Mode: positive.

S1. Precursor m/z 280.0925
[86.099, 9%], [96.922, 5%], [104.108, 40%] (C5H14NO+ choline), [162.050, 5%], [164.029, 4%], [216.122, 11%], [221.020, 100%] (C5H11NaO6P+ loss of C3H9N), [222.023, 4%], [280.088, 4%]
Result: [M+Na]+ of C8H20NO6P: Glycero-3-phosphocholine, C[N+](C)(C)CCOP(=O)([O-])OCC(O)CO. Likely class: Glycerophospholipids. RT 0.2 min.
Chance of each structure for C8H20NO6P [M+Na]+: Glycero-3-phosphocholine, C[N+](C)(C)CCOP(=O)([O-])OCC(O)CO (0.91); something else (0.09)

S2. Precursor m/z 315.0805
[80.949, 4%], [82.946, 2%], [124.038, 2%], [132.067, 3%], [135.003, 3%], [136.046, 1%], [138.052, 1%] (C5H9NNaO2+), [140.903, 1%], [154.012, 2%] (C4H5NNaO4+), [156.027, 1%] (C4H7NNaO4+), [156.935, 1%], [182.043, 22%] (C6H9NNaO4+), [183.045, 2%], [200.041, 1%], [203.054, 2%], [211.070, 1%], [239.064, 5%] (C8H12N2NaO5+ loss of C2H4O3), [256.072, 1%], [257.076, 16%] (C8H14N2NaO6+ loss of C2H2O2), [258.078, 1%], [271.092, 1%], [315.080, 100%] (C10H16N2NaO8+ (precursor))
Result: Formula C10H16N2O8, ion [M+Na]+. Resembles EDTA (O=C(O)CN(CCN(CC(=O)O)CC(=O)O)CC(=O)O) but not peak for peak; possibly an isomer. RT 0.2 min.

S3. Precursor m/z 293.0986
[86.061, 12%] (C4H8NO+), [88.040, 5%] (C3H6NO2+), [102.056, 6%] (C4H8NO2+), [114.056, 21%] (C5H8NO2+), [132.066, 100%] (C5H10NO3+), [133.070, 6%], [160.061, 48%] (C6H10NO4+)
Result: Level 2: EDTA | C10H16N2O8 | [M+H]+ | O=C(O)CN(CCN(CC(=O)O)CC(=O)O)CC(=O)O. Belongs to Carboxylic acids and derivatives. RT 0.3 min.

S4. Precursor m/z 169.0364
[69.009, 9%] (C2HN2O+), [70.042, 11%], [96.020, 64%] (C3H2N3O+ loss of C2H3NO2), [98.036, 26%] (C3H4N3O+ loss of C2HNO2), [124.015, 23%] (C4H2N3O2+ loss of CH3NO), [126.031, 36%] (C4H4N3O2+ loss of HNCO), [141.042, 100%] (C4H5N4O2+ loss of CO), [142.044, 5%], [151.026, 12%] (C5H3N4O2+ loss of H2O), [152.010, 88%], [153.011, 6%], [169.036, 61%] (C5H5N4O3+ (precursor))
Result: [M+H]+ of Uric acid (C5H4N4O3); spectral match. O=c1[nH]c(=O)c2[nH]c(=O)[nH]c2[nH]1 No standard was run, so an isomer is possible. RT 0.3 min.

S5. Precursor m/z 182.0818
[77.039, 5%] (C6H5+ phenyl), [91.055, 100%] (C7H7+ benzyl/tropylium), [92.058, 9%], [95.050, 37%] (C6H7O+ loss of C3H5NO2), [107.050, 18%] (C7H7O+ hydroxybenzyl), [118.066, 6%] (C8H8N+ loss of CH2O2 + H2O), [119.050, 59%] (C8H7O+ loss of CH5NO2), [120.054, 7%], [123.045, 45%] (C7H7O2+ loss of C2H5NO), [124.048, 6%], [136.076, 69%] (C8H10NO+ tyrosine immonium), [137.079, 8%], [147.044, 7%] (C9H7O2+ loss of H2O + NH3)
Result: [M+H]+, C9H11NO3, NC(Cc1ccc(O)cc1)C(=O)O, Tyrosine [level 2]. Belongs to Organic acids and derivatives > Carboxylic acids and derivatives. RT 0.3 min.

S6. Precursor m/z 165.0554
[77.040, 30%], [84.960, 23%], [91.055, 43%] (C7H7+ loss of C2H2O3), [94.043, 4%], [95.050, 100%] (C6H7O+ loss of C3H2O2), [96.054, 5%], [105.044, 5%], [119.049, 31%] (C8H7O+ loss of CH2O2), [121.089, 4%], [123.045, 32%] (C7H7O2+ loss of C2H2O), [124.048, 9%], [149.046, 5%]
Result: Ion formula C9H9O3+; adduct and structure open. RT 0.4 min.

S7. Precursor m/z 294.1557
[86.098, 12%] (C5H12N+), [87.033, 9%], [88.040, 8%] (C3H6NO2+), [97.030, 8%] (C5H5O2+), [98.097, 7%] (C6H12N+), [114.056, 12%] (C5H8NO2+), [127.040, 8%] (C6H7O3+), [128.108, 10%] (C7H14NO+), [132.066, 49%] (C5H10NO3+), [132.103, 9%] (C6H14NO2+), [143.059, 14%], [144.103, 6%] (C7H14NO2+), [160.061, 24%] (C6H10NO4+), [161.069, 21%], [164.107, 7%], [170.118, 6%] (C9H16NO2+), [212.129, 33%] (C11H18NO3+ loss of CH6O4), [230.139, 100%] (C11H20NO4+ loss of CH2O2 + H2O), [231.142, 10%], [258.135, 35%] (C12H20NO5+ loss of 2 H2O), [259.137, 6%], [276.146, 21%] (C12H22NO6+ loss of H2O)
Result: Likely formula C12H23NO7 ([M+H]+, ion C12H24NO7+). Likely class: Carboxylic acids and derivatives. RT 0.4 min.
Chance of each structure for C12H23NO7 [M+H]+: CC(C)CC(NC(C=O)C(O)C(O)C(O)CO)C(=O)O (0.30); CC(C)CC(NCC(=O)C(O)C(O)C(O)CO)C(=O)O (0.07); CC(C)(C)C(N)C(=O)OCC(=O)C(O)C(O)C(O)CO (0.07); 2-[(2,3,4,5-tetrahydroxyoxan-2-yl)methylamino]hexanoic acid, CCCCC(NCC1(O)OCC(O)C(O)C1O)C(=O)O (0.04); something else (0.52)

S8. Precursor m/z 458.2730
[115.088, 4%] (C5H11N2O+), [150.055, 4%], [168.068, 4%], [169.135, 8%] (C9H17N2O+), [185.093, 11%] (C8H13N2O3+), [209.106, 13%], [215.140, 85%] (C10H19N2O3+), [216.144, 10%], [227.114, 100%] (C9H15N4O3+), [228.119, 7%], [244.140, 29%], [245.148, 4%], [262.156, 7%] (C14H20N3O2+), [354.217, 8%] (C16H28N5O4+), [359.207, 21%] (C14H27N6O5+ loss of C5H9NO), [360.207, 8%], [458.273, 100%] (C19H36N7O6+ (precursor))
Result: Likely formula C19H35N7O6 ([M+H]+, ion C19H36N7O6+). Likely class: Polypeptides. RT 0.4 min.
Chance of each structure for C19H35N7O6 [M+H]+: CC(C)C(NC(=O)C1CCCN1C(=O)C(CCCNC(=N)N)NC(=O)C(N)CO)C(=O)O (in silico) (0.20); something else (0.80)

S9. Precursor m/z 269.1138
[91.056, 6%], [95.050, 4%] (C6H7O+), [107.052, 5%], [110.072, 4%], [119.047, 17%], [123.044, 28%] (C7H7O2+), [136.077, 100%] (C8H10NO+ tyrosine immonium), [137.080, 8%], [147.046, 17%] (C9H7O2+), [149.056, 5%], [160.076, 5%] (C10H10NO+), [165.055, 61%] (C9H9O3+), [166.057, 9%], [182.080, 7%], [223.107, 7%], [224.109, 5%]
Result: Putatively Ser-Tyr (C12H16N2O5, [M+H]+): NC(CO)C(=O)NC(Cc1ccc(O)cc1)C(=O)O. (Carboxylic acids and derivatives). RT 0.5 min.

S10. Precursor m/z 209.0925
[91.054, 9%] (C7H7+), [94.065, 22%] (C6H8N+), [99.010, 6%], [104.051, 8%], [117.061, 5%], [118.065, 41%] (C8H8N+ loss of C2H5NO3), [119.070, 9%], [120.046, 37%] (C7H6NO+ loss of C3H7NO2), [128.052, 6%], [132.044, 35%] (C8H6NO+ loss of C2H7NO2), [133.046, 6%], [136.076, 16%] (C8H10NO+ loss of C2H3NO2), [146.061, 100%] (C9H8NO+ loss of CH5NO2), [147.064, 9%], [150.054, 8%], [174.055, 22%]
Result: Kynurenine, C10H12N2O3, [M+H]+, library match (level 2). SMILES C(C(=O)c1ccccc1N)C(N)C(=O)O. RT 0.6 min.

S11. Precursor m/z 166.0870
[77.040, 5%], [79.055, 5%] (C6H7+ loss of C3H5NO2), [91.055, 9%] (C7H7+ benzyl/tropylium), [93.071, 8%] (C7H9+ loss of C2H3NO2), [103.055, 81%] (C8H7+ loss of CH5NO2), [104.058, 7%], [120.081, 100%] (C8H10N+ phenylalanine immonium), [121.085, 11%]
Result: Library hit: Phenylalanine; C9H11NO2; [M+H]+; NC(Cc1ccccc1)C(=O)O. A positional isomer or stereoisomer could give the same spectrum. (Organic acids and derivatives / Carboxylic acids and derivatives). RT 0.6 min.

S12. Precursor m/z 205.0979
[91.055, 8%] (C7H7+), [115.055, 19%] (C9H7+ loss of C2H6N2O2), [117.060, 13%], [118.066, 100%] (C8H8N+ loss of C3H5NO2), [119.069, 8%], [130.066, 15%] (C9H8N+ indolylmethyl (quinolinium)), [132.082, 29%] (C9H10N+ loss of C2H3NO2), [142.066, 19%] (C10H8N+ loss of CH5NO2), [143.073, 48%] (C10H9N+•), [144.081, 40%] (C10H10N+ loss of CH3NO2), [145.084, 4%], [146.061, 96%] (C9H8NO+ loss of C2H5NO), [147.064, 9%], [159.092, 16%] (C10H11N2+ tryptophan immonium), [170.061, 21%] (C11H8NO+ loss of H2O + NH3), [188.071, 9%] (C11H10NO2+ loss of NH3)
Result: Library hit: Tryptophan; C11H12N2O2; [M+H]+; NC(Cc1c[nH]c2ccccc12)C(=O)O. Stereochemistry is not determined. RT 1.1 min.

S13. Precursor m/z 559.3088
[86.098, 4%] (C5H12N+), [127.087, 7%] (C6H11N2O+), [155.082, 100%] (C7H11N2O2+), [156.085, 10%], [185.167, 4%] (C10H21N2O+), [193.082, 9%] (C6H13N2O5+), [201.125, 8%] (C9H17N2O3+), [213.161, 5%] (C11H21N2O2+), [226.155, 21%] (C11H20N3O2+), [254.151, 89%] (C12H20N3O3+), [255.153, 15%], [339.240, 15%], [367.234, 17%], [368.236, 4%], [454.269, 7%] (C21H36N5O6+), [559.307, 42%] (C24H43N6O9+ (precursor))
Result: Likely formula C24H42N6O9 ([M+H]+, ion C24H43N6O9+). RT 3.2 min.
Chance of each structure for C24H42N6O9 [M+H]+: CC(C)CC(NC(=O)C(NC(=O)CNC(=O)C1CCCN1)C(C)C)C(=O)NC(CO)C(=O)NC(CO)C(=O)O (0.23); CCC(C)C(NC(=O)C(NC(=O)CNC(=O)C1CCCN1)C(C)C)C(=O)NC(CO)C(=O)NC(CO)C(=O)O (in silico) (0.04); something else (0.73)

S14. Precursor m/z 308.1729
[86.098, 7%] (C5H12N+), [93.045, 6%] (C5H5N2+), [95.061, 7%] (C5H7N2+), [110.072, 100%] (C5H8N3+), [111.075, 5%], [122.069, 6%], [125.106, 6%], [138.065, 8%], [139.069, 7%], [153.102, 5%], [166.061, 6%], [177.069, 8%], [178.134, 57%] (C10H16N3+), [205.074, 5%] (C9H9N4O2+), [205.146, 5%] (C11H17N4+), [223.157, 33%] (C11H19N4O+ loss of C3H3NO2), [233.140, 10%] (C12H17N4O+ loss of C2H5NO2), [245.143, 12%], [246.147, 6%], [251.151, 21%] (C12H19N4O2+ loss of C2H3NO), [262.168, 5%] (C13H20N5O+ loss of CH2O2), [290.160, 24%]
Result: Likely formula C14H21N5O3 ([M+H]+, ion C14H22N5O3+). Likely class: Carboxylic acids and derivatives. RT 3.3 min.
Chance of each structure for C14H21N5O3 [M+H]+: CC(C)CC1NC(=O)CNC(=O)C(Cc2cnc[nH]2)NC1=O (in silico) (0.11); CC(C)CC1NC(=O)C(Cc2cnc[nH]2)NC(=O)CNC1=O (in silico) (0.09); something else (0.80)

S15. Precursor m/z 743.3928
[155.082, 10%] (C7H11N2O2+), [187.145, 18%] (C9H19N2O2+), [190.084, 6%], [215.140, 27%] (C10H19N2O3+), [287.136, 100%], [288.139, 13%], [344.182, 44%], [345.185, 7%], [400.221, 5%], [457.265, 8%], [743.394, 5%] (C32H55N8O12+ (precursor))
Result: Likely formula C32H54N8O12 ([M+H]+, ion C32H55N8O12+). RT 3.7 min.

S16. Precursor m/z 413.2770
[70.067, 19%] (C4H8N+), [86.097, 11%] (C5H12N+), [157.134, 11%] (C8H17N2O+), [183.148, 4%], [185.130, 4%] (C9H17N2O2+), [229.155, 100%] (C11H21N2O3+), [230.159, 14%]
Result: Likely formula C20H36N4O5 ([M+H]+, ion C20H37N4O5+). Likely class: Polypeptides. RT 3.7 min.

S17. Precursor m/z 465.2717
[72.082, 5%] (C4H10N+), [120.081, 100%] (C8H10N+), [121.085, 7%], [132.103, 4%] (C6H14NO2+), [159.114, 11%] (C7H15N2O2+), [169.097, 4%] (C8H13N2O2+), [187.108, 6%] (C8H15N2O3+), [207.114, 48%] (C11H15N2O2+), [208.116, 7%], [235.108, 11%] (C12H15N2O3+), [279.172, 19%] (C15H23N2O3+)
Result: Likely formula C23H36N4O6 ([M+H]+, ion C23H37N4O6+). Likely class: Polypeptides. RT 4.2 min.
Chance of each structure for C23H36N4O6 [M+H]+: CC(C)CC(NC(=O)C(Cc1ccccc1)NC(=O)C(CO)NC(=O)C(N)C(C)C)C(=O)O (in silico) (0.11); CCC(C)C(NC(=O)C(Cc1ccccc1)NC(=O)C(CO)NC(=O)C(N)C(C)C)C(=O)O (in silico) (0.05); something else (0.84)

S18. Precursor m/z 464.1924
[112.077, 5%], [137.061, 15%] (C8H9O2+), [203.071, 72%] (C12H11O3+), [204.074, 12%], [288.160, 100%] (C17H22NO3+), [289.165, 19%]
Result: Likely formula C23H29NO9 ([M+H]+, ion C23H30NO9+). Likely class: Organooxygen compounds. RT 4.6 min.
Chance of each structure for C23H29NO9 [M+H]+: COc1cc(C=CC=CC(=O)N2CCCCC2)ccc1OC1OC(C(=O)O)C(O)C(O)C1O (in silico) (0.21); COc1ccc(C=CC=CC(=O)N2CCCCC2)cc1OC1OC(C(=O)O)C(O)C(O)C1O (in silico) (0.03); something else (0.76)

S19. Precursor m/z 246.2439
[70.065, 3%], [71.086, 1%] (C5H11+), [81.068, 2%], [88.077, 13%], [102.092, 5%], [106.087, 11%], [124.087, 3%], [131.002, 2%], [161.014, 1%], [184.207, 2%] (C12H26N+ loss of C2H6O2), [202.215, 4%], [228.233, 23%] (C14H30NO+ loss of H2O), [244.204, 2%], [246.243, 100%] (C14H32NO2+ (precursor))
Result: Ion formula C14H32NO2+; adduct and structure open. RT 5.1 min.

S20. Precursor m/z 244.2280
[86.061, 14%] (C4H8NO+), [97.100, 6%], [100.076, 15%] (C5H10NO+), [131.086, 6%], [138.129, 5%], [176.981, 5%], [184.986, 6%], [186.832, 9%], [226.217, 100%] (C14H28NO+ loss of H2O), [227.220, 9%], [228.230, 7%], [244.228, 14%] (C14H30NO2+ (precursor))
Result: Likely formula C14H29NO2 ([M+H]+, ion C14H30NO2+). RT 5.2 min.

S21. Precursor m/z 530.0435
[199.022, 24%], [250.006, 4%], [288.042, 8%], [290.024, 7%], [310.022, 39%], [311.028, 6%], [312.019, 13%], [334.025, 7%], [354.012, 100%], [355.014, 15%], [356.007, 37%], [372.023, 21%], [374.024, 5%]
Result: Likely formula C20H17ClF3NO9 ([M+Na]+, ion C20H17ClF3NNaO9+). RT 5.4 min.
Chance of each structure for C20H17ClF3NO9 [M+Na]+: O=C1Nc2c(OC3OC(C(=O)O)C(O)C(O)C3O)cc(Cl)cc2C(C#CC2CC2)(C(F)(F)F)O1 (0.27); O=C(OC1OC(C(=O)O)C(O)C(O)C1O)c1ccccc1Nc1ccc(O)c(Cl)c1C(F)(F)F (in silico) (0.03); something else (0.70)

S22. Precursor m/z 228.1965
[67.056, 15%], [79.054, 8%] (C6H7+), [81.070, 42%] (C6H9+), [83.087, 9%], [91.055, 13%] (C7H7+), [93.071, 7%] (C7H9+), [95.087, 100%] (C7H11+), [96.088, 6%], [97.101, 5%] (C7H13+), [105.071, 11%] (C8H9+), [107.085, 8%], [109.102, 42%] (C8H13+), [113.967, 5%], [119.088, 12%], [132.962, 5%], [133.104, 6%], [143.074, 5%], [147.120, 7%], [175.150, 6%]
Result: Ion formula C13H26NO2+; adduct and structure open. RT 5.5 min.

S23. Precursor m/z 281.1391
[83.086, 26%] (C6H11+), [107.049, 4%] (C7H7O+), [129.092, 27%] (C7H13O2+), [135.045, 100%] (C8H7O2+), [136.049, 7%], [201.048, 7%], [219.058, 4%], [263.129, 6%] (C15H19O4+ loss of H2O)
Result: Likely formula C15H20O5 ([M+H]+, ion C15H21O5+). RT 5.6 min.
Chance of each structure for C15H20O5 [M+H]+: 3-(4-carboxy-4-methylpentoxy)-4-methylbenzoic acid, Cc1ccc(C(=O)O)cc1OCCCC(C)(C)C(=O)O (0.13); something else (0.87)

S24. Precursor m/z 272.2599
[86.060, 5%] (C4H8NO+), [100.077, 16%] (C5H10NO+), [254.248, 100%] (C16H32NO+ loss of H2O), [255.252, 19%], [272.257, 13%]
Result: Likely formula C16H33NO2 ([M+H]+, ion C16H34NO2+). RT 5.9 min.
Chance of each structure for C16H33NO2 [M+H]+: CCCCCCCCCCCCN1CCOC(O)C1 (in silico) (0.11); something else (0.89)

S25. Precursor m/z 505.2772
[81.070, 5%] (C6H9+), [95.085, 5%] (C7H11+), [199.020, 6%], [329.246, 100%] (C20H34NaO2+), [330.248, 15%], [331.252, 5%], [505.273, 11%]
Result: Likely formula C26H42O8 ([M+Na]+, ion C26H42NaO8+). RT 6.1 min.

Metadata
Sample origin: Homo sapiens
Acquired on: maXis
Clinical group: HIV+, Current MDD
Material: blood plasma
Mdd onset: Before HIV
Data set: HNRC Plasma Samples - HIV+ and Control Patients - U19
